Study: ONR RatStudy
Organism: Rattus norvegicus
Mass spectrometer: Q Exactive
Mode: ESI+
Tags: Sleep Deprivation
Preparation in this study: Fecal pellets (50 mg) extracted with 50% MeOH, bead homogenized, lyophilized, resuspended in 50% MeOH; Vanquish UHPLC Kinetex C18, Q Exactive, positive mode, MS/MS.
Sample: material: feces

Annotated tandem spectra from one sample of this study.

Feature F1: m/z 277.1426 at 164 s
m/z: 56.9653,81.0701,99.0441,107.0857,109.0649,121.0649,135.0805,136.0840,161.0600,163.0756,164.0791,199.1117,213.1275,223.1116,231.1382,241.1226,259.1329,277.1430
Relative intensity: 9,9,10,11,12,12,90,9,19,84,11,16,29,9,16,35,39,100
Ion formula C16H21O4+; adduct and structure open.
Assigned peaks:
277.1430 = C16H21O4+ (precursor)
259.1329 = C16H19O3+
241.1226 = C16H17O2+
231.1382 = C15H19O2+
223.1116 = C16H15O+
213.1275 = C15H17O+
199.1117 = C14H15O+
163.0756 = C10H11O2+
161.0600 = C10H9O2+
135.0805 = C9H11O+
121.0649 = C8H9O+
109.0649 = C7H9O+
107.0857 = C8H11+
99.0441 = C5H7O2+
81.0701 = C6H9+

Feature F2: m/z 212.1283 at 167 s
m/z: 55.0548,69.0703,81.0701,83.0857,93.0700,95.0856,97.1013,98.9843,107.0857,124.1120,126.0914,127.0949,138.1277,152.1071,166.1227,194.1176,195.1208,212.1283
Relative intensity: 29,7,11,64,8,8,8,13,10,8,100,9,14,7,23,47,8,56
Likely formula C11H17NO3 ([M+H]+, ion C11H18NO3+).
Assigned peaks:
212.1283 = C11H18NO3+ (precursor)
194.1176 = C11H16NO2+
166.1227 = C10H16NO+
152.1071 = C9H14NO+
138.1277 = C9H16N+
126.0914 = C7H12NO+
124.1120 = C8H14N+
107.0857 = C8H11+
97.1013 = C7H13+
95.0856 = C7H11+
93.0700 = C7H9+
83.0857 = C6H11+
81.0701 = C6H9+
69.0703 = C5H9+
55.0548 = C4H7+

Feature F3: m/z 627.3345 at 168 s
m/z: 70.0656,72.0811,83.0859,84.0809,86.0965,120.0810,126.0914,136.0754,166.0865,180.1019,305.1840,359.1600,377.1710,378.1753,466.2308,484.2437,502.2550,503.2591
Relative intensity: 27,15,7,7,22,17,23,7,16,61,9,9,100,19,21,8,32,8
Likely formula C33H46N4O8 ([M+H]+, ion C33H47N4O8+).
Assigned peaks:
502.2550 = C26H36N3O7+
484.2437 = C26H34N3O6+
466.2308 = C23H34N2O8+•
377.1710 = C19H25N2O6+
359.1600 = C19H23N2O5+
180.1019 = C10H14NO2+
166.0865 = C9H12NO2+
136.0754 = C8H10NO+
126.0914 = C7H12NO+
120.0810 = C8H10N+
86.0965 = C5H12N+
84.0809 = C5H10N+
83.0859 = C6H11+
72.0811 = C4H10N+
70.0656 = C4H8N+

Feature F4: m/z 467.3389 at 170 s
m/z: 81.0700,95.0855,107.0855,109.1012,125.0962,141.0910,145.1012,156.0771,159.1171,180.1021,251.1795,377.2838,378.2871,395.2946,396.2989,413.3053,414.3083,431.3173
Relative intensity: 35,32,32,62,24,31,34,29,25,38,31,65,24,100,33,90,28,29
Likely formula C27H46O6 ([M+H]+, ion C27H47O6+). Class: Steroids and steroid derivatives.
Assigned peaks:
431.3173 = C27H43O4+
413.3053 = C27H41O3+
395.2946 = C27H39O2+
377.2838 = C27H37O+
251.1795 = C19H23+
159.1171 = C12H15+
145.1012 = C11H13+
141.0910 = C8H13O2+
125.0962 = C8H13O+
109.1012 = C8H13+
107.0855 = C8H11+
95.0855 = C7H11+
81.0700 = C6H9+

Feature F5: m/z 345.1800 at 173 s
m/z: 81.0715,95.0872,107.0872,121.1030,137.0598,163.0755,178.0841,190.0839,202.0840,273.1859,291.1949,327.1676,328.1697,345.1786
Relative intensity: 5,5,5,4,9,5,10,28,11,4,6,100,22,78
Unassigned.

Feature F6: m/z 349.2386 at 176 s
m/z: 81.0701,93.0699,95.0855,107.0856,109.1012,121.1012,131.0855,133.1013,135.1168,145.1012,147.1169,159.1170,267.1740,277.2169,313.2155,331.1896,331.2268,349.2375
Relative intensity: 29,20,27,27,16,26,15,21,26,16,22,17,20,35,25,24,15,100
Tentative composition C21H33O4+.
Assigned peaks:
349.2375 = C21H33O4+ (precursor)
331.2268 = C21H31O3+
313.2155 = C21H29O2+
277.2169 = C18H29O2+
267.1740 = C19H23O+
159.1170 = C12H15+
147.1169 = C11H15+
145.1012 = C11H13+
135.1168 = C10H15+
133.1013 = C10H13+
131.0855 = C10H11+
121.1012 = C9H13+
109.1012 = C8H13+
107.0856 = C8H11+
95.0855 = C7H11+
93.0699 = C7H9+
81.0701 = C6H9+

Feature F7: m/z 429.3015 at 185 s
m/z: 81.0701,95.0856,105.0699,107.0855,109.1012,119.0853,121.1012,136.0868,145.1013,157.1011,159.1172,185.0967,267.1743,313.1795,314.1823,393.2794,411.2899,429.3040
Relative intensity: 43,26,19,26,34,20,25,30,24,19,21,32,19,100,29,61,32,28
Ion formula C27H41O4+; adduct and structure open.
Assigned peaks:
429.3040 = C27H41O4+ (precursor)
411.2899 = C27H39O3+
393.2794 = C27H37O2+
313.1795 = C20H25O3+
267.1743 = C19H23O+
185.0967 = C13H13O+
159.1172 = C12H15+
157.1011 = C12H13+
145.1013 = C11H13+
121.1012 = C9H13+
119.0853 = C9H11+
109.1012 = C8H13+
107.0855 = C8H11+
105.0699 = C8H9+
95.0856 = C7H11+
81.0701 = C6H9+
Candidates, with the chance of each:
0.06 Ecdysone, CC(C(O)CCC(C)(C)O)C1CCC2(O)C3=CC(=O)C4CC(O)C(O)CC4(C)C3CCC12C as [M+H-2H2O]+
0.06 CC1(C)CCC(C(C)(O)C2CCC3(O)C4=CC(=O)C5CC(O)CCC5(C)C4CCC23C)O1 as [M+H-H2O]+
0.88 not listed

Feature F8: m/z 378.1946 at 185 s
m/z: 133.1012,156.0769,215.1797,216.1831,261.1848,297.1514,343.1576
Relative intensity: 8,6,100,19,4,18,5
No annotation.
